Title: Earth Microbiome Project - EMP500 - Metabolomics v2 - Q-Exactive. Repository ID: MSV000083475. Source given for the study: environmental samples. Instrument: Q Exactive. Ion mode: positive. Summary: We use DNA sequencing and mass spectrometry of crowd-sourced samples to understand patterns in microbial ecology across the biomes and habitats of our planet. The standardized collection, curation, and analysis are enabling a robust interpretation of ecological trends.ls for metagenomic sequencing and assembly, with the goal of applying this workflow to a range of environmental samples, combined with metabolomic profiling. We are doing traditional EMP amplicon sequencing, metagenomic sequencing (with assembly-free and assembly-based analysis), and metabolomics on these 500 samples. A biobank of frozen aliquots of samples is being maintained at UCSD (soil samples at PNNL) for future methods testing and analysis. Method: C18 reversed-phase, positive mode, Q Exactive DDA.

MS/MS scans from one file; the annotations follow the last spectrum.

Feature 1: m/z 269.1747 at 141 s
81.070 23 C6H9+ loss of C9H16O4
93.070 25 C7H9+ loss of C8H16O4
95.086 24 C7H11+ loss of C8H14O4
105.070 11 C8H9+ loss of C7H16O4
107.086 29 C8H11+ loss of C7H14O4
109.065 13 C7H9O+ loss of C8H16O3
109.101 18 C8H13+ loss of C7H12O4
123.080 10 C8H11O+ loss of C7H14O3
133.101 25
135.080 28 C9H11O+ loss of C6H14O3
145.101 12 C11H13+ loss of C4H12O4
147.117 16
151.112 27 C10H15O+ loss of C5H10O3
159.116 11 C12H15+ loss of C3H10O4
163.148 15 C12H19+ loss of C3H6O4
173.132 27 C13H17+ loss of C2H8O4
175.111 17 C12H15O+ loss of C3H10O3
179.106 33 C11H15O2+ loss of C4H10O2
187.148 21 C14H19+ loss of CH6O4
189.127 10 C13H17O+ loss of C2H8O3
191.143 33 C13H19O+ loss of C2H6O3
193.122 24 C12H17O2+ loss of C3H8O2
205.159 18 C14H21O+ loss of CH2O2 + H2O
215.142 24 C15H19O+ loss of 3 H2O
233.116 10
233.153 47 C15H21O2+ loss of 2 H2O
251.164 25 C15H23O3+ loss of H2O
269.174 100 precursor
Feature 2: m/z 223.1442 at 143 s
75.926 5
79.054 14 C6H7+ loss of C6H12N2O2
81.070 94 C6H9+ loss of C6H10N2O2
95.085 11 C7H11+ loss of C5H8N2O2
98.060 30 C5H8NO+ loss of C7H11NO
110.096 7 C7H12N+ loss of C5H7NO2
138.091 100 C8H12NO+ loss of C4H7NO
180.043 17
Feature 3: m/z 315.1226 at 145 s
70.065 3
105.070 2
107.085 3
123.044 100 C7H7O2+ loss of C11H12O3
131.086 3
137.060 18 C8H9O2+ loss of C10H10O3
149.060 11 C9H9O2+ loss of C9H10O3
159.117 3
161.059 8 C10H9O2+ loss of C8H10O3
173.060 3
175.075 8 C11H11O2+ loss of C7H8O3
177.055 4
185.132 3
187.075 9 C12H11O2+ loss of C6H8O3
187.148 4
197.131 3
250.062 4
253.195 3
264.078 5
268.073 4
269.082 3
279.100 8
279.211 7
282.088 3
285.112 4
297.112 40 C18H17O4+ loss of H2O
297.220 13
315.123 9 precursor
Feature 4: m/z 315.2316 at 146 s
81.070 5 C6H9+
95.085 4 C7H11+
105.070 3
107.085 4
119.085 3
123.044 100 C7H7O2+ loss of C14H24
133.101 3
137.060 20 C8H9O2+ loss of C13H22
145.101 4
147.117 4
149.060 10 C9H9O2+ loss of C12H22
159.117 5 C12H15+ loss of C9H16O2
161.059 7 C10H9O2+ loss of C11H22
173.060 5 C11H9O2+ loss of C10H22
175.075 8 C11H11O2+ loss of C10H20
185.132 4 C14H17+ loss of C7H14O2
187.075 13 C12H11O2+ loss of C9H20
187.148 4 C14H19+ loss of C7H12O2
253.194 4 C19H25+ loss of C2H6O2
264.078 5
269.081 3
279.102 7
279.209 8
282.088 3
285.113 5
297.112 42
297.221 16 C21H29O+ loss of H2O
315.233 21 precursor
Feature 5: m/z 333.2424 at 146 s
81.070 5 C6H9+
84.081 6
95.085 4
107.086 4
119.085 5 C9H11+
123.044 100 C7H7O2+
137.060 21 C8H9O2+ loss of C13H24O
149.060 20 C9H9O2+ loss of C12H24O
159.117 5 C12H15+ loss of C9H18O3
161.060 21 C10H9O2+ loss of C11H24O
173.059 8 C11H9O2+ loss of C10H24O
175.076 9 C11H11O2+ loss of C10H22O
185.132 4
187.075 11
187.148 6 C14H19+ loss of C7H14O3
197.133 4
205.085 4 C12H13O3+ loss of C9H20
251.109 4
255.210 8 C19H27+ loss of C2H6O3
264.076 4
268.073 5
279.101 11
279.210 11 C21H27+ loss of 3 H2O
285.111 5
297.112 39
297.221 19 C21H29O+ loss of 2 H2O
315.231 22 C21H31O2+ loss of H2O
333.243 19 precursor
Feature 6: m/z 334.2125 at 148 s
70.065 4 C4H8N+
86.060 100 C4H8NO+
122.071 5 C6H8N3+
123.044 5 C7H7O2+
123.079 11 C6H9N3+•
153.078 6
164.107 95 C10H14NO+ loss of C8H14N2O2
211.113 4
249.159 39 C14H21N2O2+ loss of C4H7NO
303.089 6
334.212 71 precursor
Feature 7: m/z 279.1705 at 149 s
86.096 9 C5H12N+ loss of C10H11NO3
92.049 4
108.044 10 C6H6NO+ loss of C9H17NO2
120.081 100 C8H10N+ loss of C7H13NO3
124.087 18
132.102 4
156.011 16
204.044 37
213.113 3
279.168 3 precursor
Feature 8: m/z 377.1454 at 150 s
57.034 8 C3H5O+
61.029 3 C2H5O2+
69.034 13 C4H5O+
71.013 3 C3H3O2+
71.049 4 C4H7O+
73.029 3 C3H5O2+
75.044 3 C3H7O2+
81.034 4 C5H5O+
99.044 11 C5H7O2+
117.055 2 C5H9O3+
172.087 8 C10H10N3+
200.082 3 C11H10N3O+ loss of C6H11NO5
216.077 6 C11H10N3O2+ loss of C6H11NO4
243.087 99 C12H11N4O2+ (piece *n1c2nc(=O)[nH]c(=O)c-2nc2cc(C)c(C)cc21)
359.135 5 C17H19N4O5+ loss of H2O
377.145 100 precursor
Feature 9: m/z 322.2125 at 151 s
70.065 2
86.096 1
98.060 45 C5H8NO+
124.076 19 C7H10NO+ loss of C10H18N2O2
126.091 2
129.102 2
152.107 35 C9H14NO+ loss of C8H14N2O2
237.159 59 C13H21N2O2+ loss of C4H7NO
258.120 2
304.126 3
322.212 100 precursor
Feature 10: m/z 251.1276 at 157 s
55.018 25 C3H3O+ loss of C11H16O3
67.055 6 C5H7+ loss of C9H12O4
69.034 100 C4H5O+ loss of C10H14O3
71.049 13 C4H7O+ loss of C10H12O3
73.028 16 C3H5O2+ loss of C11H14O2
79.054 13 C6H7+ loss of C8H12O4
81.033 7 C5H5O+ loss of C9H14O3
81.070 29 C6H9+ loss of C8H10O4
83.049 7 C5H7O+ loss of C9H12O3
91.054 6 C7H7+ loss of C7H12O4
93.070 9 C7H9+ loss of C7H10O4
95.049 14 C6H7O+ loss of C8H12O3
97.065 10 C6H9O+ loss of C8H10O3
109.065 69 C7H9O+ loss of C7H10O3
111.044 16 C6H7O2+ loss of C8H12O2
125.060 32 C7H9O2+ loss of C7H10O2
127.076 6 C7H11O2+ loss of C7H8O2
137.059 59 C8H9O2+ loss of C6H10O2
139.075 6 C8H11O2+ loss of C6H8O2
145.100 7 C11H13+ loss of C3H6O4
151.075 8 C9H11O2+ loss of C5H8O2
163.075 55 C10H11O2+ loss of C4H8O2
179.106 27 C11H15O2+ loss of C3H4O2
187.074 6
206.101 6
233.081 6
233.117 61 C14H17O3+ loss of H2O
251.127 32 precursor
Feature 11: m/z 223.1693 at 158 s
67.055 12 C5H7+ loss of C9H16O2
68.947 4
69.070 6 C5H9+ loss of C9H14O2
79.055 4
81.070 49 C6H9+ loss of C8H14O2
83.085 6 C6H11+ loss of C8H12O2
93.070 11 C7H9+ loss of C7H14O2
95.085 100 C7H11+ loss of C7H12O2
107.086 40 C8H11+ loss of C6H12O2
109.101 40 C8H13+ loss of C6H10O2
116.007 4
121.101 18
123.117 33 C9H15+ loss of C5H8O2
135.117 4
161.133 7
163.148 36 C12H19+ loss of C2H4O2
176.982 5
177.163 5 C13H21+ loss of CH2O2
187.149 7
205.158 16 C14H21O+ loss of H2O
214.127 4
223.168 35 precursor
Feature 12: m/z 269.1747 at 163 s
79.055 7 C6H7+ loss of C9H18O4
81.070 8 C6H9+ loss of C9H16O4
93.070 9 C7H9+ loss of C8H16O4
95.085 10 C7H11+ loss of C8H14O4
110.072 9
133.101 9
135.080 8 C9H11O+ loss of C6H14O3
136.076 8
152.070 29
176.993 11
179.107 20 C11H15O2+ loss of C4H10O2
197.117 30 C11H17O3+ loss of C4H8O
251.162 8
269.173 100 precursor
Feature 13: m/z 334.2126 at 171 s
86.060 6 C4H8NO+
98.060 20 C5H8NO+
114.091 3
124.076 73 C7H10NO+
141.096 2
164.107 100 C10H14NO+ loss of C8H14N2O2
209.128 31 C11H17N2O2+ loss of C7H11NO
249.160 26 C14H21N2O2+ loss of C4H7NO
Feature 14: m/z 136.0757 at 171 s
53.039 1 C4H5+ loss of C4H5NO
67.055 1 C5H7+ loss of C3H3NO
79.054 1 C6H7+ loss of C2H3NO
80.050 1 C5H6N+ loss of C3H4O
81.070 1 C6H9+ loss of C2HNO
91.054 11 C7H7+ loss of CH3NO
93.057 1
93.070 9 C7H9+ loss of HNCO
95.049 6 C6H7O+ loss of C2H3N
105.045 2
106.052 1
106.092 1
108.045 1 C6H6NO+ loss of C2H4
108.081 10 C7H10N+ loss of CO
108.087 2
123.134 1
126.055 7
126.955 1
136.076 100 precursor
Feature 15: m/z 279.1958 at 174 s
67.055 47 C5H7+
79.054 67 C6H7+
81.070 56 C6H9+ loss of C11H18O3
91.054 38 C7H7+ loss of C10H20O3
93.070 63 C7H9+ loss of C10H18O3
95.086 46 C7H11+ loss of C10H16O3
105.070 40 C8H9+ loss of C9H18O3
107.085 54 C8H11+ loss of C9H16O3
109.101 24 C8H13+ loss of C9H14O3
119.085 66 C9H11+ loss of C8H16O3
121.101 60
122.027 18
123.080 30 C8H11O+ loss of C9H16O2
124.075 21
131.085 35 C10H11+ loss of C7H16O3
133.101 63
135.117 33
145.101 40 C11H13+ loss of C6H14O3
149.024 28
152.045 21
157.101 30
159.117 23 C12H15+ loss of C5H12O3
161.133 21 C12H17+ loss of C5H10O3
173.133 31 C13H17+ loss of C4H10O3
225.164 61 C17H21+ loss of 3 H2O
239.079 26
261.185 63 C17H25O2+ loss of H2O
279.192 100 precursor
Feature 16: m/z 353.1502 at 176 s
68.998 4
81.070 5
84.081 2
86.120 2
121.065 6
123.044 3 C7H7O2+
130.065 100 C9H8N+
138.092 3
144.081 18 C10H10N+
147.044 10 C9H7O2+
149.060 86 C9H9O2+
156.080 5 C11H10N+ loss of C9H11NO4
168.081 2 C12H10N+ loss of C8H11NO4
188.072 3
200.071 15 C12H10NO2+ loss of C8H11NO2
217.097 3 C12H13N2O2+ loss of C8H8O2
276.102 7 C18H14NO2+ loss of C2H7NO2
290.117 4 C19H16NO2+ loss of CH5NO2
329.403 2
336.123 46 C20H18NO4+ loss of NH3
Feature 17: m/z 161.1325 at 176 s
55.055 2 C4H7+ loss of C8H10
67.055 9 C5H7+ loss of C7H10
69.070 3 C5H9+ loss of C7H8
79.054 2
81.070 10 C6H9+ loss of C6H8
91.054 12 C7H7+ loss of C5H10
93.070 5 C7H9+ loss of C5H8
95.086 5 C7H11+ loss of C5H6
105.070 62 C8H9+ loss of C4H8
107.085 2
119.086 36 C9H11+ loss of C3H6
133.065 2
133.101 20
134.060 2
138.034 1
161.132 100 precursor
Feature 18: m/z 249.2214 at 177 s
55.055 3
67.055 38 C5H7+ loss of C12H22O
69.070 9 C5H9+ loss of C12H20O
79.054 15 C6H7+ loss of C11H22O
81.070 40 C6H9+ loss of C11H20O
83.086 10 C6H11+ loss of C11H18O
86.060 11
91.054 4 C7H7+ loss of C10H22O
93.070 30 C7H9+ loss of C10H20O
95.085 54 C7H11+ loss of C10H18O
97.065 4 C6H9O+ loss of C11H20
97.101 7 C7H13+ loss of C10H16O
98.060 8
107.086 24 C8H11+ loss of C9H18O
109.101 35 C8H13+ loss of C9H16O
119.086 3
121.101 51
123.117 9 C9H15+ loss of C8H14O
133.101 6
135.117 100
147.117 3
149.132 51 C11H17+ loss of C6H12O
161.132 5 C12H17+ loss of C5H12O
163.148 4
164.107 66
175.148 4 C13H19+ loss of C4H10O
231.211 34 C17H27+ loss of H2O
249.221 85 precursor
Feature 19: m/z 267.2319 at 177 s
55.055 4
67.055 35 C5H7+
69.070 5 C5H9+ loss of C12H22O2
79.054 9 C6H7+ loss of C11H24O2
81.070 30 C6H9+ loss of C11H22O2
83.086 7 C6H11+ loss of C11H20O2
91.054 3
93.070 23 C7H9+ loss of C10H22O2
95.086 40 C7H11+ loss of C10H20O2
97.065 2
97.101 5 C7H13+ loss of C10H18O2
105.070 3
107.085 20 C8H11+ loss of C9H20O2
109.101 31 C8H13+ loss of C9H18O2
119.086 2
121.101 49
123.117 7 C9H15+ loss of C8H16O2
133.101 4
135.117 100
147.117 3
149.132 54 C11H17+ loss of C6H14O2
161.132 4
163.147 2
175.148 4
189.163 4
231.211 27 C17H27+ loss of 2 H2O
249.221 45 C17H29O+ loss of H2O
267.232 80 precursor
Feature 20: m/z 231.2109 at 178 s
55.055 3
67.055 31 C5H7+ loss of C12H20
69.070 6 C5H9+ loss of C12H18
79.054 22 C6H7+ loss of C11H20
81.070 26 C6H9+ loss of C11H18
83.086 4 C6H11+ loss of C11H16
91.054 6 C7H7+ loss of C10H20
93.070 37 C7H9+ loss of C10H18
95.086 30 C7H11+ loss of C10H16
97.101 3
105.070 3
107.085 30 C8H11+ loss of C9H16
109.101 16 C8H13+ loss of C9H14
119.085 5 C9H11+ loss of C8H16
121.101 87
133.101 5
135.117 100
147.117 5
149.133 43 C11H17+ loss of C6H10
161.132 5 C12H17+ loss of C5H10
163.148 4
175.148 7 C13H19+ loss of C4H8
185.132 2
189.163 4 C14H21+ loss of C3H6
199.152 4
210.923 2
231.211 92 precursor

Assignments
1 (269.1747): C15H25O4+; most likely C15H24O4 as [M+H]+. No structure assigned.
Chance of each structure for C15H24O4 [M+H]+: Deoxydihydro-artemisinin, CC1CCC2C(C)C(O)OC3OC4(C)CCC1C32O4 (10%) | CC1CCC2C(C)COC3OC4(C)CCC1C32OO4 (3%) | not listed (87%)
2 (223.1442): The ion is C12H19N2O2+.
3 (315.1226): C18H19O5+; most likely C18H18O5 as [M+H]+. No structure assigned.
4 (315.2316): The ion is C21H31O2+. Estimated probability 0.99.
5 (333.2424): The ion is C21H33O3+.
6 (334.2125): C18H28N3O3+; most likely C18H27N3O3 as [M+H]+. No structure assigned.
7 (279.1705): C15H23N2O3+; most likely C15H22N2O3 as [M+H]+. No structure assigned. Likely class: Carboxylic acids and derivatives. Estimated probability 0.99.
Chance of each structure for C15H22N2O3 [M+H]+: H-Phe-Leu-OH, CC(C)CC(NC(=O)C(N)Cc1ccccc1)C(=O)O (6%) | Phenylalanylisoleucine, CCC(C)C(NC(=O)C(N)Cc1ccccc1)C(=O)O (4%) | not listed (90%)
8 (377.1454): Level 2: Riboflavin | C17H20N4O6 | [M+H]+ | Cc1cc2nc3c(=O)[nH]c(=O)nc-3n(CC(O)C(O)C(O)CO)c2cc1C. (Organoheterocyclic compounds > Pteridines and derivatives)
9 (322.2125): C17H28N3O3+; most likely C17H27N3O3 as [M+H]+. No structure assigned. Estimated probability 0.72.
10 (251.1276): The ion is C14H19O4+.
11 (223.1693): The ion is C14H23O2+. Estimated probability 1.00.
12 (269.1747): The ion is C15H25O4+.
13 (334.2126): C18H28N3O3+; most likely C18H27N3O3 as [M+H]+. No structure assigned.
Chance of each structure for C18H27N3O3 [M+H]+: O=C1CCCN1C=CCC(CCN1CCCC1=O)N1CCCC1=O (in silico) (7%) | O=C1CCCN1C1CC(N2CCCC2=O)CC(N2CCCC2=O)C1 (in silico) (3%) | not listed (90%)
14 (136.0757): The ion is C8H10NO+. Estimated probability 1.00.
15 (279.1958): The ion is C17H27O3+.
16 (353.1502): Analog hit: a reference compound | O=C(O)C(Cc1c[nH]c2ccccc12)NCC=Cc1ccccc1 | [M+H]+ | delta +31.9898 | +O2. Ion C20H21N2O4+, neutral C20H20N2O4. Reads as two more oxygens. The scaffold is a hypothesis.
17 (161.1325): The ion is C12H17+.
18 (249.2214): The ion is C17H29O+.
19 (267.2319): The ion is C17H31O2+. Estimated probability 1.00.
20 (231.2109): The ion is C17H27+.
